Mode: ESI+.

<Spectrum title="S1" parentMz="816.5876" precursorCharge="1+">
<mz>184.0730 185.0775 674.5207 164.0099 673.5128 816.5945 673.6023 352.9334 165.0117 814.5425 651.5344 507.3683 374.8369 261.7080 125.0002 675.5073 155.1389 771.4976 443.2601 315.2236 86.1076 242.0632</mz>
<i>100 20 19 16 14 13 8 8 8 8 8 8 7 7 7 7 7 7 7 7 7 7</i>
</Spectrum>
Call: Level 3: PC O-40:8 | C48H82NO7P | [M+H]+. Only the total of carbons and double bonds is known. RT = 9.6 min.
Fragment ions: m/z 125.0002 C2H6O4P+; m/z 164.0099 C4H7NO4P+; m/z 184.0730 C5H15NO4P+; m/z 816.5945 precursor

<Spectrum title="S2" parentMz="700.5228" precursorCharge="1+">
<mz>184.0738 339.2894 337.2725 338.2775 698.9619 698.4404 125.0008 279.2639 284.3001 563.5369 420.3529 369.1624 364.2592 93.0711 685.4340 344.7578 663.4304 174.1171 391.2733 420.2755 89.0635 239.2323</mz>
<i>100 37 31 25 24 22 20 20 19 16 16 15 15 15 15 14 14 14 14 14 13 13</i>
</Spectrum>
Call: Level 4: C39H75NO7P+. RT = 9.9 min.
Fragment ions: m/z 125.0008 C2H6O4P+; m/z 184.0738 C5H15NO4P+; m/z 337.2725 C21H37O3+; m/z 339.2894 C21H39O3+; m/z 364.2592 C22H36O4+•; m/z 391.2733 C23H37NO4+•

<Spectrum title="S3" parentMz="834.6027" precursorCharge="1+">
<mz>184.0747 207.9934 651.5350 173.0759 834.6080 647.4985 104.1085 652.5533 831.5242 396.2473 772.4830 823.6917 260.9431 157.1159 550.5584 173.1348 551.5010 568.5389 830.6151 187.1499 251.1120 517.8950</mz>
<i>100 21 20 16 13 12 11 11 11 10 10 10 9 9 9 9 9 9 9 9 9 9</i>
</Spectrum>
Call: Level 3: PC 40:6 | C48H84NO8P | [M+H]+. RT = 9.9 min.
Fragment ions: m/z 184.0747 C12H10NO+; m/z 550.5584 C36H72NO2+; m/z 551.5010 C35H67O4+; m/z 647.4985 C36H72O7P+; m/z 834.6080 precursor

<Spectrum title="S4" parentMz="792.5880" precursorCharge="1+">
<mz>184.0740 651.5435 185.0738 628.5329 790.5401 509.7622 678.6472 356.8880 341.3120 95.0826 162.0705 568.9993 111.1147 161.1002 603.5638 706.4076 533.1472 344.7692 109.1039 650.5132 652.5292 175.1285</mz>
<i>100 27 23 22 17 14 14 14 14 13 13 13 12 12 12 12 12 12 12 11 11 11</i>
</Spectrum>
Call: ether phosphatidylcholine; PC O-38:6; C46H82NO7P; [M+H]+. RT = 13.3 min.
Fragment ions: m/z 184.0740 C5H15NO4P+; m/z 650.5132 C35H73NO7P+

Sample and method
Mass spectrometer: maXis
Study design: Untargeted metabolomics of duodenum tissue from germ-free and specific-pathogen-free mice to see how the gut microbiota shapes the small-intestine metabolome, including bile acids. Several animals per group, with QC mixes and blanks.
Sample metadata: method: C18 reverse phase, ESI positive, maXis impact HD; run type: pooled QC
Title: GF vs. SPF Mouse Duodenum
Tags: duodenum, bile acid, mice
Repository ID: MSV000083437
